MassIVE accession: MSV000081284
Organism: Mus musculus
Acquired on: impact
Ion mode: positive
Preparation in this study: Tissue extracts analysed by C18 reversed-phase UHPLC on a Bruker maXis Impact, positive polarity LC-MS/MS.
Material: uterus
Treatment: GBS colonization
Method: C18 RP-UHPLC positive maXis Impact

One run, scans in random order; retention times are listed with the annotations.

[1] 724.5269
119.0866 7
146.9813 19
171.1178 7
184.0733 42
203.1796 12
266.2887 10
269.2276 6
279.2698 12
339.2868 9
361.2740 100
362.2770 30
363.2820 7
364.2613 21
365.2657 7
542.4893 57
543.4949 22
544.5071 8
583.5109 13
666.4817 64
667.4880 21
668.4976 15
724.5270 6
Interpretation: The ion is C41H75NO7P+. Estimated probability 0.99. Retention time: 8.69 min.
Peaks: 119.0866 C9H11+; 171.1178 C13H15+; 184.0733 C5H15NO4P+; 203.1796 C15H23+; 269.2276 C20H29+; 279.2698 C19H35O+; 361.2740 C23H37O3+; 364.2613 C18H39NO4P+; 583.5109 C39H67O3+; 724.5270 precursor

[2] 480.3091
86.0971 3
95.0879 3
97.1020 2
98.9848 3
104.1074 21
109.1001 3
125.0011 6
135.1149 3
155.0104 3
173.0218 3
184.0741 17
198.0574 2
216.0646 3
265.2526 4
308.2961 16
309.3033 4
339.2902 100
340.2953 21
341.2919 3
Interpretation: The ion is C23H47NO7P+. Estimated probability 1.00. Retention time: 6.53 min.
Peaks: 104.1074 C5H14NO+; 125.0011 C2H6O4P+; 184.0741 C5H15NO4P+; 265.2526 C18H33O+; 308.2961 C20H38NO+; 339.2902 C21H39O3+

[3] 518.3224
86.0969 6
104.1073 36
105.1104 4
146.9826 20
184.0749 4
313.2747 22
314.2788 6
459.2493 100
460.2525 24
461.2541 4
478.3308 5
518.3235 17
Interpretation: Level 3: C24H50NO7P | [M+Na]+ | LPC 16:0 or isomer. Retention time: 6.41 min.
Peaks: 86.0969 C5H12N+; 104.1073 C5H14NO+; 146.9826 C2H5NaO4P+; 313.2747 C19H37O3+; 459.2493 C21H41NaO7P+ (C3H9N lost)

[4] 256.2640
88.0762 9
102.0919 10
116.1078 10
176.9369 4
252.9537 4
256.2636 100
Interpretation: Ion C16H34NO+, likely [M+H]+ of C16H33NO; structure open. Estimated probability 0.94. Retention time: 7.71 min.
Ranked candidates for C16H33NO [M+H]+: Palmitamide, CCCCCCCCCCCCCCCC(N)=O 0.33; other 0.67
Peaks: 88.0762 C4H10NO+; 102.0919 C5H12NO+; 116.1078 C6H14NO+; 256.2636 precursor

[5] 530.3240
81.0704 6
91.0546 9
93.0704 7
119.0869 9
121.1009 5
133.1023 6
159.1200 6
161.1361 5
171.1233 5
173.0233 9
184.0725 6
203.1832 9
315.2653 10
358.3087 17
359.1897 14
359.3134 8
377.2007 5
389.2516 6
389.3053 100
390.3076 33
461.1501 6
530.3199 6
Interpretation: The ion is C27H49NO7P+. Class: Glycerophospholipids. Estimated probability 1.00. Retention time: 6.64 min.
Peaks: 81.0704 C6H9+; 91.0546 C7H7+; 93.0704 C7H9+; 121.1009 C9H13+; 133.1023 C10H13+; 389.3053 C25H41O3+; 530.3199 precursor

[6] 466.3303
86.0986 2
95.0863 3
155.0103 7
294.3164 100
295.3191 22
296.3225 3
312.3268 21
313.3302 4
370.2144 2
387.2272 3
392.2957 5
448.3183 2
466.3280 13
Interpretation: Ion C23H49NO6P+, likely [M+H]+ of C23H48NO6P; structure open. Estimated probability 0.98. Retention time: 7.16 min.
Ranked candidates for C23H48NO6P [M+H]+: CCCCCCCCC=CCCCCCCCCNCCOP(=O)(O)OCC(O)CO (in silico) 0.09; other 0.91
Peaks: 155.0103 C3H8O5P+; 294.3164 C20H40N+; 312.3268 C20H42NO+; 466.3280 precursor

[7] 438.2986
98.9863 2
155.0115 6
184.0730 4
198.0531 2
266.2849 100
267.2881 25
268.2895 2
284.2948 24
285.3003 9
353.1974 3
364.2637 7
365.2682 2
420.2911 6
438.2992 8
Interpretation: Level 3: C21H44NO6P | [M+H]+ | LPE O-16:1 or isomer. The chain is known only by its carbons and double bonds. Retention time: 6.54 min.
Peaks: 155.0115 C3H8O5P+; 198.0531 C5H13NO5P+; 266.2849 C18H36N+; 284.2948 C18H38NO+; 438.2992 precursor

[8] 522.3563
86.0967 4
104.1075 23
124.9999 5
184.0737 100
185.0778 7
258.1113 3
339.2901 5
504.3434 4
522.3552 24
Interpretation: Lipid: LPC 18:1 (C26H52NO7P, [M+H]+). Double-bond position and branching are not determined. Retention time: 6.57 min.
Peaks: 104.1075 C5H14NO+; 124.9999 C2H6O4P+; 184.0737 C5H15NO4P+; 339.2901 C21H39O3+; 522.3552 precursor

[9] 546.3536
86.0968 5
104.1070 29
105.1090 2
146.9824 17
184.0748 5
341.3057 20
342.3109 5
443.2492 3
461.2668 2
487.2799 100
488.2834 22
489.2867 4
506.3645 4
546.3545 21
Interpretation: LPC 18:0, C26H54NO7P, [M+Na]+ (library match). The spectrum gives chain length, not branching or attachment site. Retention time: 7.04 min.
Peaks: 86.0968 C5H12N+; 104.1070 C5H14NO+; 146.9824 C2H5NaO4P+; 341.3057 C21H41O3+; 487.2799 C23H45NaO7P+ (C3H9N lost); 546.3545 precursor

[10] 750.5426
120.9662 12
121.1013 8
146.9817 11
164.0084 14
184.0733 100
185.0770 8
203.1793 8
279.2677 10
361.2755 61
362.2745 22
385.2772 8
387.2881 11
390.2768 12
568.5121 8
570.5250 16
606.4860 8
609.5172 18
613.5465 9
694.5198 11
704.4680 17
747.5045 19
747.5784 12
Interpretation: The ion is C43H77NO7P+. Estimated probability 0.99. Retention time: 8.77 min.
Peaks: 121.1013 C9H13+; 184.0733 C5H15NO4P+; 203.1793 C15H23+; 361.2755 C23H37O3+; 390.2768 C20H41NO4P+; 568.5121 C38H66NO2+; 570.5250 C38H68NO2+; 606.4860 C33H69NO6P+; 694.5198 C40H73NO6P+ (C3H4O lost)

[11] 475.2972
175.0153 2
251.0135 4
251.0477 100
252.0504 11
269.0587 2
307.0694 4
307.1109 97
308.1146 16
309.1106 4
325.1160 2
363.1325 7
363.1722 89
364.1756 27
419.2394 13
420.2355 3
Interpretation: Ion C28H44O4P+, likely [M+H]+ of C28H43O4P; structure open. Estimated probability 0.90. Retention time: 7.76 min.
Ranked candidates for C28H43O4P [M+H]+: bis(2,4-ditert-butylphenyl) hydrogen phosphate, CC(C)(C)c1ccc(OP(=O)(O)Oc2ccc(C(C)(C)C)cc2C(C)(C)C)c(C(C)(C)C)c1 0.30; bis(2,6-ditert-butylphenyl) hydrogen phosphate, CC(C)(C)c1cccc(C(C)(C)C)c1OP(=O)(O)Oc1c(C(C)(C)C)cccc1C(C)(C)C 0.07; CC(C)(C)CC(C)(C)c1ccc(OP(=O)(O)Oc2ccc(C(C)(C)CC(C)(C)C)cc2)cc1 0.04; bis(3,5-ditert-butylphenyl) hydrogen phosphate, CC(C)(C)c1cc(OP(=O)(O)Oc2cc(C(C)(C)C)cc(C(C)(C)C)c2)cc(C(C)(C)C)c1 0.03; other 0.56
Peaks: 251.0477 C12H12O4P+; 307.1109 C16H20O4P+; 363.1722 C20H28O4P+

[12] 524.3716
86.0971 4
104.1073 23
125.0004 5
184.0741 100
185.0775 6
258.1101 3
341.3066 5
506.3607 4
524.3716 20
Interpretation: Fragments are those of a lysophosphatidylcholine. Mass fits LPC 18:0, C26H54NO7P, as [M+H]+. The spectrum gives chain length, not branching or attachment site. Retention time: 7.02 min.
Peaks: 86.0971 C5H12N+; 104.1073 C5H14NO+; 125.0004 C2H6O4P+; 184.0741 C5H15NO4P+; 341.3066 C21H41O3+; 524.3716 precursor

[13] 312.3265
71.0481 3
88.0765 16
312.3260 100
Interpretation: Ion C20H42NO+, likely [M+H]+ of C20H41NO; structure open. Estimated probability 0.97. Retention time: 8.80 min.
Ranked candidates for C20H41NO [M+H]+: N-hexadecylbutanamide, CCCCCCCCCCCCCCCCNC(=O)CCC 0.46; other 0.54
Peaks: 88.0765 C4H10NO+; 312.3260 precursor

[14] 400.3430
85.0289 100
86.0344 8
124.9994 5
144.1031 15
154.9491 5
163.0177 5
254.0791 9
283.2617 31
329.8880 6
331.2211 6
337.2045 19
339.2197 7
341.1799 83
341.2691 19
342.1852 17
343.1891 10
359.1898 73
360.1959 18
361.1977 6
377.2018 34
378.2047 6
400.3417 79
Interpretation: Level 3: CAR 16:0 | C23H45NO4 | [M+H]+. Branching and the place of the chain on the backbone are not determined. Retention time: 6.81 min.
Peaks: 85.0289 C4H5O2+; 144.1031 C7H14NO2+; 341.2691 C20H37O4+ (C3H9N lost); 400.3417 precursor
